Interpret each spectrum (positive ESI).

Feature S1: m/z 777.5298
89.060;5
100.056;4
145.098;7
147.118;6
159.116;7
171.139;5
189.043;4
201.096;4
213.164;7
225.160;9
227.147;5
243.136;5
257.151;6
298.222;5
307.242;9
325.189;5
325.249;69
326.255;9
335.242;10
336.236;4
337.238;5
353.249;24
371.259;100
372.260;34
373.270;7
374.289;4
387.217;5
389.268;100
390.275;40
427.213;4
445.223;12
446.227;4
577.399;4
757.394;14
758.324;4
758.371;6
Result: The ion is C48H73O8+. Class: Steroids and steroid derivatives. Estimated probability 1.00. RT = 5.1 min.
Peak formulas, by exact mass: 159.116 C12H15+ | 213.164 C16H21+ | 243.136 C16H19O2+ | 307.242 C23H31+ | 335.242 C17H35O6+ | 337.238 C20H33O4+ | 371.259 C24H35O3+ | 387.217 C23H31O5+ | 389.268 C24H37O4+ | 390.275 C24H38O4+• | 445.223 C25H33O7+

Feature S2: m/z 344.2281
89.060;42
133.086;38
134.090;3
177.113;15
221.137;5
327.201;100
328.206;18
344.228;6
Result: [M+NH4]+ of C14H30O8: heptaethylene glycol, OCCOCCOCCOCCOCCOCCOCCO. Class: Organooxygen compounds. Estimated probability 0.97. RT = 2.4 min.
Possible structures for C14H30O8 [M+NH4]+ (probability): heptaethylene glycol, OCCOCCOCCOCCOCCOCCOCCO, p=0.97 | something else, p=0.03
Peak formulas, by exact mass: 89.060 C4H9O2+ | 133.086 C6H13O3+ | 177.113 C11H15NO+• | 327.201 C14H31O8+ | 344.228 C14H34NO8+ (precursor)

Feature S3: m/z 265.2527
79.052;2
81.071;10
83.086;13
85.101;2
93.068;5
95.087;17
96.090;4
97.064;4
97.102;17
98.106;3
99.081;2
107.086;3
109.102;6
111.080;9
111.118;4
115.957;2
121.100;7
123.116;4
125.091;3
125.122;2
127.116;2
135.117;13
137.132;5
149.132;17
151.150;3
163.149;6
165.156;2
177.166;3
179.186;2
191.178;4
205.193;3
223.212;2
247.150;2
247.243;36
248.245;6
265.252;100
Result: The ion is C18H33O+. Class: Fatty Acyls. Estimated probability 1.00. RT = 6.5 min.
Peak formulas, by exact mass: 81.071 C6H9+ | 83.086 C6H11+ | 85.101 C6H13+ | 97.102 C7H13+ | 99.081 C6H11O+ | 107.086 C8H11+ | 111.080 C7H11O+ | 123.116 C9H15+ | 135.117 C10H15+ | 137.132 C10H17+ | 149.132 C11H17+ | 163.149 C12H19+ | 191.178 C14H23+ | 247.243 C18H31+ | 265.252 C18H33O+ (precursor)

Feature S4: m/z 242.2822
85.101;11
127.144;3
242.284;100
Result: The ion is C16H36N+. Estimated probability 0.92. RT = 9.1 min.
Peak formulas, by exact mass: 85.101 C6H13+ | 242.284 C16H36N+ (precursor)

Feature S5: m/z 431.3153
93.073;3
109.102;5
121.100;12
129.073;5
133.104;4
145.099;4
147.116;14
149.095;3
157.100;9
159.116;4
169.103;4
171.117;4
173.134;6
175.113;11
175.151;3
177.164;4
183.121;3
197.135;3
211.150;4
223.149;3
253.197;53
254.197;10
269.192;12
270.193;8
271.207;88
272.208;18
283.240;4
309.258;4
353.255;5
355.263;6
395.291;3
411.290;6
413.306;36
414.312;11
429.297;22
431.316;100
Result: Likely formula C27H42O4 ([M+H]+, ion C27H43O4+). Class: Steroids and steroid derivatives. Estimated probability 0.95. RT = 6.0 min.
Peak formulas, by exact mass: 121.100 C9H13+ | 147.116 C11H15+ | 157.100 C12H13+ | 159.116 C12H15+ | 171.117 C13H15+ | 177.164 C13H21+ | 271.207 C19H27O+ | 283.240 C21H31+ | 309.258 C23H33+ | 355.263 C24H35O2+ | 413.306 C27H41O3+ | 431.316 C27H43O4+ (precursor)

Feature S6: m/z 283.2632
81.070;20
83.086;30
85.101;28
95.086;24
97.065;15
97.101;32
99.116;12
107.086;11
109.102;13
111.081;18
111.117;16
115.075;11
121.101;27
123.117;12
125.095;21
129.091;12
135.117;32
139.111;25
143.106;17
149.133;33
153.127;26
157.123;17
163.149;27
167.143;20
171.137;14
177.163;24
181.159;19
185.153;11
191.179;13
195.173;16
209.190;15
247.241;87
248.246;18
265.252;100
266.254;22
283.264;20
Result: The ion is C18H35O2+. Estimated probability 1.00. RT = 6.5 min.
Peak formulas, by exact mass: 81.070 C6H9+ | 83.086 C6H11+ | 85.101 C6H13+ | 95.086 C7H11+ | 97.065 C6H9O+ | 97.101 C7H13+ | 99.116 C7H15+ | 107.086 C8H11+ | 109.102 C8H13+ | 111.081 C7H11O+ | 111.117 C8H15+ | 115.075 C6H11O2+ | 121.101 C9H13+ | 123.117 C9H15+ | 125.095 C8H13O+ | 129.091 C7H13O2+ | 135.117 C10H15+ | 139.111 C9H15O+ | 143.106 C8H15O2+ | 149.133 C11H17+ | 153.127 C10H17O+ | 167.143 C11H19O+ | 171.137 C10H19O2+ | 181.159 C12H21O+ | 185.153 C11H21O2+ | 195.173 C13H23O+ | 209.190 C14H25O+ | 247.241 C18H31+ | 265.252 C18H33O+ | 283.264 C18H35O2+ (precursor)

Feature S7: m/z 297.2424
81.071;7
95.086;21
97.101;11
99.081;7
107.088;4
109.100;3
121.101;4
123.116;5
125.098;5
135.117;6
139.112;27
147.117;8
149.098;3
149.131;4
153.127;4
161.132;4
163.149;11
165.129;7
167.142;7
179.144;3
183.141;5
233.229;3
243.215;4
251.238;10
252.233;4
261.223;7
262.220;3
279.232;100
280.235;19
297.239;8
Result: Likely formula C18H32O3 ([M+H]+, ion C18H33O3+). Estimated probability 0.87. RT = 6.3 min.
Peak formulas, by exact mass: 95.086 C7H11+ | 97.101 C7H13+ | 99.081 C6H11O+ | 121.101 C9H13+ | 123.116 C9H15+ | 135.117 C10H15+ | 139.112 C9H15O+ | 147.117 C11H15+ | 149.131 C11H17+ | 161.132 C12H17+ | 167.142 C11H19O+ | 251.238 C17H31O+ | 279.232 C18H31O2+ | 297.239 C18H33O3+ (precursor)

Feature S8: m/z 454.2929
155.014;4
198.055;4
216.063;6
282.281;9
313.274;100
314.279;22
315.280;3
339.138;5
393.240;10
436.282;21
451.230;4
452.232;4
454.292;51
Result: lysophosphatidylethanolamine; LPE 16:0; C21H44NO7P; [M+H]+. RT = 5.8 min.
Peak formulas, by exact mass: 216.063 C5H15NO6P+ | 313.274 C19H37O3+ | 393.240 C19H38O6P+ | 436.282 C21H43NO6P+ | 454.292 C21H45NO7P+ (precursor)

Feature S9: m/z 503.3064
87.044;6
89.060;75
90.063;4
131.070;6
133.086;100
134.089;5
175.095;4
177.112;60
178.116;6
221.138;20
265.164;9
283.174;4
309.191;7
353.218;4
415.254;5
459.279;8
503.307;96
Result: [M+H]+ of undecaethylene glycol (C22H46O12); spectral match. OCCOCCOCCOCCOCCOCCOCCOCCOCCOCCOCCO. Class: Organic oxygen compounds / Organooxygen compounds. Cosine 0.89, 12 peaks. RT = 2.8 min.
Peak formulas, by exact mass: 87.044 C4H7O2+ | 89.060 C4H9O2+ | 131.070 C6H11O3+ | 133.086 C6H13O3+ | 175.095 C8H15O4+ | 177.112 C8H17O4+ | 221.138 C10H21O5+ | 265.164 C12H25O6+ | 283.174 C12H27O7+ | 503.307 C22H47O12+ (precursor)

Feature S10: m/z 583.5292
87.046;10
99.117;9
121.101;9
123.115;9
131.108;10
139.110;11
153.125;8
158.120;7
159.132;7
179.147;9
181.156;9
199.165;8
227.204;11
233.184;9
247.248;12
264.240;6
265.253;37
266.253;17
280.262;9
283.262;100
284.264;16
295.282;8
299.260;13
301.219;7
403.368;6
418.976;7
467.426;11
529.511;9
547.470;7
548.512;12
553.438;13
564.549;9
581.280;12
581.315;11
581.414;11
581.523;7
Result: The ion is C36H71O5+. Estimated probability 0.91. RT = 9.5 min.
Possible structures for C36H70O5 [M+H]+ (probability): 2-(2-hexadecanoyloxyethoxy)ethyl hexadecanoate, CCCCCCCCCCCCCCCC(=O)OCCOCCOC(=O)CCCCCCCCCCCCCCC, p=0.14 | 12-(12-hydroxyoctadecanoyloxy)octadecanoic acid, CCCCCCC(O)CCCCCCCCCCC(=O)OC(CCCCCC)CCCCCCCCCCC(=O)O, p=0.13 | 12-(7-hydroxyoctadecanoyloxy)octadecanoic acid, CCCCCCCCCCCC(O)CCCCCC(=O)OC(CCCCCC)CCCCCCCCCCC(=O)O, p=0.05 | something else, p=0.68
Peak formulas, by exact mass: 99.117 C7H15+ | 121.101 C9H13+ | 265.253 C18H33O+ | 283.262 C18H35O2+ | 467.426 C33H55O+

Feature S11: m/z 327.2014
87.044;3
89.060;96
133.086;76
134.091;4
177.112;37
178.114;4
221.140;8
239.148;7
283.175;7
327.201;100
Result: The ion is C14H31O8+. Class: Organooxygen compounds. Estimated probability 1.00. RT = 2.4 min.
Peak formulas, by exact mass: 89.060 C4H9O2+ | 133.086 C6H13O3+ | 177.112 C8H17O4+ | 239.148 C10H23O6+ | 283.175 C12H27O7+ | 327.201 C14H31O8+ (precursor)

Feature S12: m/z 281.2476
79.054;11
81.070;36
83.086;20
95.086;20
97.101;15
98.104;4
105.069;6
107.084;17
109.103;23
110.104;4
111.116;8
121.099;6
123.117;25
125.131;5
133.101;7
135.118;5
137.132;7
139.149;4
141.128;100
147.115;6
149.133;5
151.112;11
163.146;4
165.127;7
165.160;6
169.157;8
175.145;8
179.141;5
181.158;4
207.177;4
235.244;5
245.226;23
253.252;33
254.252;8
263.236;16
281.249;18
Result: The ion is C18H33O2+. Estimated probability 1.00. RT = 6.6 min.
Peak formulas, by exact mass: 79.054 C6H7+ | 81.070 C6H9+ | 83.086 C6H11+ | 95.086 C7H11+ | 97.101 C7H13+ | 105.069 C8H9+ | 107.084 C8H11+ | 111.116 C8H15+ | 123.117 C9H15+ | 133.101 C10H13+ | 137.132 C10H17+ | 139.149 C10H19+ | 141.128 C9H17O+ | 151.112 C10H15O+ | 165.127 C11H17O+ | 169.157 C11H21O+ | 181.158 C12H21O+ | 245.226 C18H29+ | 253.252 C17H33O+ | 263.236 C18H31O+ | 281.249 C18H33O2+ (precursor)

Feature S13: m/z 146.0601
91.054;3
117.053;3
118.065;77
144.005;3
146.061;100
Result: The ion is C9H8NO+. Estimated probability 1.00. RT = 2.9 min.
Peak formulas, by exact mass: 118.065 C8H8N+ | 146.061 C9H8NO+ (precursor)

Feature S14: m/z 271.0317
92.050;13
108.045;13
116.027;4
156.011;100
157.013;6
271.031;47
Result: sulfamethizole, C9H10N4O2S2, [M+H]+, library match (level 2). SMILES Cc1nnc(NS(=O)(=O)c2ccc(N)cc2)s1. (Benzenoids / Benzene and substituted derivatives). RT = 2.5 min.
Peak formulas, by exact mass: 92.050 C6H6N+ | 108.045 C6H6NO+ | 116.027 C3H6N3S+ | 156.011 C6H6NO2S+ | 271.031 C9H11N4O2S2+ (precursor)

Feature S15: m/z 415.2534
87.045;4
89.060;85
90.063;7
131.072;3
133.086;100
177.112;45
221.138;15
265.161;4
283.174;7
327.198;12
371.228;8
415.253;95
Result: Nonaethylene glycol, C18H38O10, [M+H]+, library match (level 2). SMILES OCCOCCOCCOCCOCCOCCOCCOCCOCCO. (Organic oxygen compounds > Organooxygen compounds). RT = 2.6 min.
Peak formulas, by exact mass: 87.045 C4H7O2+ | 89.060 C4H9O2+ | 133.086 C6H13O3+ | 177.112 C8H17O4+ | 221.138 C10H21O5+ | 283.174 C12H27O7+ | 371.228 C16H35O9+ | 415.253 C18H39O10+ (precursor)

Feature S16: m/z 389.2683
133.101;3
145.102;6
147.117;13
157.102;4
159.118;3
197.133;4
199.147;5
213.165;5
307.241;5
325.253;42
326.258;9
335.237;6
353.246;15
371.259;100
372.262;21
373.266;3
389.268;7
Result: The ion is C24H37O4+. Class: Steroids and steroid derivatives. Estimated probability 1.00. RT = 5.1 min.
Peak formulas, by exact mass: 147.117 C11H15+ | 199.147 C15H19+ | 307.241 C23H31+ | 325.253 C23H33O+ | 335.237 C24H31O+ | 353.246 C24H33O2+ | 371.259 C24H35O3+ | 389.268 C24H37O4+ (precursor)

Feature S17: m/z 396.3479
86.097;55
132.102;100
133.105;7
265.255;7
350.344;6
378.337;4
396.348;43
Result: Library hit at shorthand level: FA 18:1 amide of leucine | C24H45NO3 | [M+H]+. Compound class: N-acyl amide. RT = 7.6 min.
Peak formulas, by exact mass: 86.097 C5H12N+ | 132.102 C6H14NO2+ | 396.348 C24H46NO3+ (precursor)

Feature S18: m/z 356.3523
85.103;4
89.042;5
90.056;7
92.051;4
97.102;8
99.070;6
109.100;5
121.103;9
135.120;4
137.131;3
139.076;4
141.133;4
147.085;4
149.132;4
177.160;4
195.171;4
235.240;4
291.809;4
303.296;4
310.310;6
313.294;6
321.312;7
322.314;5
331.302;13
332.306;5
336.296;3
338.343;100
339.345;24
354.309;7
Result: Likely formula C22H45NO2 ([M+H]+, ion C22H46NO2+). Estimated probability 0.92. RT = 7.1 min.
Peak formulas, by exact mass: 97.102 C7H13+ | 310.310 C20H40NO+ | 338.343 C22H44NO+

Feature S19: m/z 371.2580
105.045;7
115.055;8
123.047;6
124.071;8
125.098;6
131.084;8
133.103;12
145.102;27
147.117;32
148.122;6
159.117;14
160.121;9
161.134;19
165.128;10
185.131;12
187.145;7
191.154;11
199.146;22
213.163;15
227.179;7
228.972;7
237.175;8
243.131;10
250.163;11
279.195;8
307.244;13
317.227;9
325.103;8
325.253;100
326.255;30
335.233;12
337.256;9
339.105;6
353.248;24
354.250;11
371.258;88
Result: The ion is C24H35O3+. Class: Steroids and steroid derivatives. Estimated probability 1.00. RT = 5.2 min.
Possible structures for C24H34O3 [M+H]+ (probability): CC(CCC(=O)O)C1CCC2C3C=CC4C=CCCC4(C)C3CC(=O)C12C (in silico), p=0.10 | 3-Oxo-5beta-chola-8(14),11-dien-24-oic Acid, CC(CCC(=O)O)C1CCC2=C3CCC4CC(=O)CCC4(C)C3C=CC21C, p=0.04 | something else, p=0.86
Peak formulas, by exact mass: 145.102 C11H13+ | 147.117 C11H15+ | 159.117 C12H15+ | 165.128 C11H17O+ | 185.131 C14H17+ | 213.163 C16H21+ | 227.179 C17H23+ | 279.195 C17H27O3+ | 317.227 C24H29+ | 325.253 C23H33O+ | 353.248 C24H33O2+ | 371.258 C24H35O3+ (precursor)

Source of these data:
Species: Homo sapiens
MS platform: maXis impact HD
Study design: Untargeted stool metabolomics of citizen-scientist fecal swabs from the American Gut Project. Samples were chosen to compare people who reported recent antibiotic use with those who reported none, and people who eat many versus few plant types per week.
Extract: 90% ethanol-water
Method: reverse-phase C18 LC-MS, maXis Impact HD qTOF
Material: stool (fecal swab)
Dataset: American Gut Phase 1 - Metabolomics
